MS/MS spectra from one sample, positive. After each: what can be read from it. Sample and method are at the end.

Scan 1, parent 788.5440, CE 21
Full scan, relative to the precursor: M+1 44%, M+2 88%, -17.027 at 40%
603.534(100) (C39H71O4+) | 788.541(41) (C42H79NO10P+ (precursor)) | 184.073(21) | 604.537(5) | 265.253(3) | 95.086(2) | 647.499(2)
Annotation: [M+H]+ of PS 36:2, C42H78NO10P (rule-based lipid annotation). Elutes at 7.2 min.

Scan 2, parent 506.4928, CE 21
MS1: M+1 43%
506.493(100) (C33H64NO2+ (precursor)) | 250.253(90) (C17H32N+) | 268.263(14) (C17H34NO+) | 264.269(12) (C18H34N+) | 238.253(8) (C16H32N+) | 488.482(7) (C33H62NO+ loss of H2O) | 476.482(3) | 282.279(2)
Annotation: Composition C33H64NO2+; not identified further. Likely class: Sphingolipids. Elutes at 7.2 min.

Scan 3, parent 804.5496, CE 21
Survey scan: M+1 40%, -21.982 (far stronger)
804.551(100) (C44H80NNaO8P+ (precursor)) | 621.485(43) | 745.477(25) (C41H71NaO8P+ loss of C3H9N) | 146.982(11) (C2H5NaO4P+) | 86.096(5) (C5H12N+) | 184.073(5) | 599.503(5) (C39H67O4+) | 413.266(4) | 414.270(4) | 622.490(2) | 203.085(2) (C16H11+) | 313.273(2) | 489.236(1) | 746.482(1)
Annotation: Ion C44H80NNaO8P+, likely [M+Na]+ of C44H80NO8P; structure open. Elutes at 7.2 min.

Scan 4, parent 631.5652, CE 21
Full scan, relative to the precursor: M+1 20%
631.566(100) (C41H75O4+ (precursor)) | 95.086(4) (C7H11+) | 109.101(3) (C8H13+) | 81.070(3) (C6H9+) | 203.085(2) | 83.086(2) (C6H11+) | 71.086(2) (C5H11+) | 67.054(2) (C5H7+) | 97.101(2) (C7H13+) | 123.117(2) (C9H15+) | 291.269(2) (C20H35O+) | 85.101(1) (C6H13+) | 121.101(1) (C9H13+) | 69.070(1) (C5H9+) | 267.269(1) (C18H35O+) | 137.133(1) (C10H17+) | 165.164(1) (C12H21+) | 273.257(1) (C20H33+) | 111.117(1) (C8H15+) | 107.086(1) (C8H11+) | 135.117(1) (C10H15+) | 93.070(1) (C7H9+) | 149.133(1) (C11H17+)
Annotation: Composition C41H75O4+; not identified further. Elutes at 7.2 min.

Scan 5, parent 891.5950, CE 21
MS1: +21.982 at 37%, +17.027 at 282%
631.565(100) (C41H75O4+) | 755.539(53) (C46H76O6P+) | 572.472(19) | 696.465(18) | 146.982(9) | 102.128(8) | 632.567(7) | 203.086(5) (C16H11+) | 754.535(4) | 790.549(4) | 550.490(4) | 605.549(4) | 756.541(4) | 571.468(3) | 95.085(3) | 695.461(3) | 341.306(3) | 109.101(2) | 549.486(2)
Annotation: Ion C47H88O13P+, likely [M+H]+ of C47H87O13P; structure open. Elutes at 7.2 min.

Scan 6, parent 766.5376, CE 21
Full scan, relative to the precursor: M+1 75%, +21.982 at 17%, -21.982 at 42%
625.518(100) (C41H69O4+) | 766.537(84) (C43H77NO8P+ (precursor)) | 339.289(19) (C21H39O3+) | 184.073(10) (C5H15NO4P+) | 626.522(4) | 95.085(3) | 203.179(2)
Annotation: Composition C43H77NO8P+; not identified further. Elutes at 7.2 min.

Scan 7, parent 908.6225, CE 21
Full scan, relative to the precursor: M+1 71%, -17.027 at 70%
631.565(100) (C41H75O4+) | 810.502(11) | 632.569(6) | 754.537(5) | 647.501(5) (C36H72O7P+) | 830.416(5) | 361.089(4) (C11H22O11P+) | 135.031(4) | 319.750(4)
Annotation: phosphatidylinositol; PI 38:2; C47H87O13P; [M+NH4]+. Elutes at 7.2 min.

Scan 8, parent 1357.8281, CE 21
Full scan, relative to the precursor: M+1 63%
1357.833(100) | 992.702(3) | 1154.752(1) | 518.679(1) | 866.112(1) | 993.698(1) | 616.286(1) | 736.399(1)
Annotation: No confident match or formula. Elutes at 7.2 min.

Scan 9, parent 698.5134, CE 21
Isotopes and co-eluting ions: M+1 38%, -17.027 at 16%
698.511(100) (C39H73NO7P+ (precursor)) | 335.258(57) (C21H35O3+) | 364.261(27) (C18H39NO4P+) | 557.493(8) (C37H65O3+) | 309.242(6) (C19H33O3+) | 243.211(5) (C18H27+) | 295.103(4) | 177.164(4) (C13H21+) | 121.101(3) (C9H13+) | 95.086(3) (C7H11+) | 107.086(3) (C8H11+) | 279.268(3) (C19H35O+) | 655.463(3) | 221.085(2) | 135.117(2) (C10H15+) | 93.070(2) (C7H9+) | 266.284(2) | 390.276(2) | 129.055(2) | 81.070(2) | 123.117(2) | 225.042(2) | 109.101(2) | 261.222(2) | 163.087(1) | 239.094(1) | 85.065(1) | 105.070(1) | 307.228(1) | 650.831(1) | 74.992(1) | 369.121(1) | 159.117(1) | 466.119(1) | 469.694(1) | 438.299(1)
Annotation: Ion C39H73NO7P+, likely [M+H]+ of C39H72NO7P; structure open. Elutes at 7.3 min.

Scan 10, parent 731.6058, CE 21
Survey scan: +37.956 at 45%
184.073(100) (C5H15NO4P+) | 731.608(18) (C41H84N2O6P+ (precursor))
Annotation: Composition C41H84N2O6P+; not identified further. Likely class: Sphingolipids. Elutes at 7.3 min.

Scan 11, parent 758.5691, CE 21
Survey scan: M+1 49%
184.073(100) (C5H15NO4P+) | 758.569(87) (C42H81NO8P+ (precursor))
Annotation: Ion C42H81NO8P+, likely [M+H]+ of C42H80NO8P; structure open. Elutes at 7.3 min.

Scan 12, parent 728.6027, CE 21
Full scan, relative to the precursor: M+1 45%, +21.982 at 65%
264.268(100) (C18H34N+) | 710.592(86) (C42H80NO7+ loss of H2O) | 548.540(48) (C36H70NO2+) | 184.073(26) | 728.599(18) (C42H82NO8+ (precursor)) | 530.530(13) (C36H68NO+) | 282.279(10) (C18H36NO+) | 566.552(9) (C36H72NO3+) | 146.982(8) | 252.269(8) (C17H34N+) | 669.445(8) | 545.456(5) | 587.503(4) | 711.594(4) | 532.547(4) | 86.096(3) | 549.543(3) | 518.528(3) | 669.509(3) | 523.470(2)
Annotation: hexosylceramide; HexCer 18:1;O2/18:0; C42H81NO8; [M+H]+. Elutes at 7.3 min.

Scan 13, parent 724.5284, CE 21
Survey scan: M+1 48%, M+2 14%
724.528(100) (C41H75NO7P+ (precursor)) | 361.274(65) (C23H37O3+) | 364.261(30) (C18H39NO4P+) | 203.179(5) (C15H23+) | 335.258(5) (C21H35O3+) | 119.085(4) (C9H11+) | 81.070(4) (C6H9+) | 266.285(3) (C18H36N+) | 583.507(3) (C39H67O3+) | 95.086(3) (C7H11+) | 133.101(3) (C10H13+) | 269.227(3) (C20H29+) | 121.101(3) (C9H13+) | 91.054(3) (C7H7+) | 129.055(3) (C6H9O3+) | 93.070(3) (C7H9+) | 131.086(2) | 390.278(2) | 107.086(2) | 105.070(2) | 362.277(2) | 135.117(2) | 203.081(2) | 147.117(2) | 706.517(2) | 171.117(2) | 79.054(2) | 363.289(1) | 159.117(1) | 185.133(1) | 117.070(1)
Annotation: Composition C41H75NO7P+; not identified further. Likely class: Glycerophospholipids. Elutes at 7.3 min.

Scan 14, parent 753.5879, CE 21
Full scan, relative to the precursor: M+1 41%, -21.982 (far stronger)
753.590(100) (C41H83N2NaO6P+ (precursor)) | 694.514(45) (C38H74NNaO6P+ loss of C3H9N) | 570.522(42) (C36H69NNaO2+) | 146.982(9) (C2H5NaO4P+) | 571.470(8) | 86.096(8) (C5H12N+) | 695.457(7) | 612.566(5) | 613.519(4) | 184.073(3) | 612.504(3) | 164.009(3) (C2H8NNaO4P+) | 549.489(3) | 590.522(2) | 710.482(2) | 88.112(2) | 571.526(2) | 695.521(2) | 570.462(2) | 120.966(1)
Annotation: Composition C41H83N2NaO6P+; not identified further. Elutes at 7.3 min.

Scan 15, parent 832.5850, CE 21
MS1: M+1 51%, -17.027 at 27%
184.073(100) (C5H15NO4P+) | 832.584(88) (C48H83NO8P+ (precursor)) | 649.508(3)
Annotation: phosphatidylcholine; PC 40:7; C48H82NO8P; [M+H]+. Elutes at 7.3 min.

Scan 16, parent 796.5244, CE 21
184.073(100) | 796.513(20) | 737.451(11) (C39H71KO8P+ loss of C3H9N) | 162.956(5) (C2H5KO4P+) | 86.096(4)
Annotation: [M+K]+ of PC 34:2, C42H80NO8P. This ion alone may not settle the call. Elutes at 7.3 min.

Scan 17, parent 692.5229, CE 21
184.073(100) (C5H15NO4P+) | 551.503(15) (C35H67O4+)
Annotation: Composition C37H75NO8P+; not identified further. Elutes at 7.4 min.

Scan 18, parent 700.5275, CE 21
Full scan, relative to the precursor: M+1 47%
700.527(100) (C39H75NO7P+ (precursor)) | 311.258(82) (C19H35O3+) | 390.277(29) (C20H41NO4P+) | 339.289(15) (C21H39O3+) | 337.274(14) (C21H37O3+) | 559.508(9) (C37H67O3+) | 364.261(3) (C18H39NO4P+) | 362.245(3) | 83.086(2) | 135.117(2) | 81.070(2) | 121.101(2) | 97.101(2) | 237.221(2)
Annotation: Ion C39H75NO7P+, likely [M+H]+ of C39H74NO7P; structure open. Elutes at 7.4 min.

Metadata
Organism or sample type: Homo sapiens; human cytomegalovirus
MS platform: Thermo Orbitrap Exploris 240
Material: cultured primary fibroblast cells
Time: 72 hours post infection
Treatment: HCMV infection with vehicle (water)
Strain: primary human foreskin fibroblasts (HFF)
Method: positive mode, reversed phase C18
Sample: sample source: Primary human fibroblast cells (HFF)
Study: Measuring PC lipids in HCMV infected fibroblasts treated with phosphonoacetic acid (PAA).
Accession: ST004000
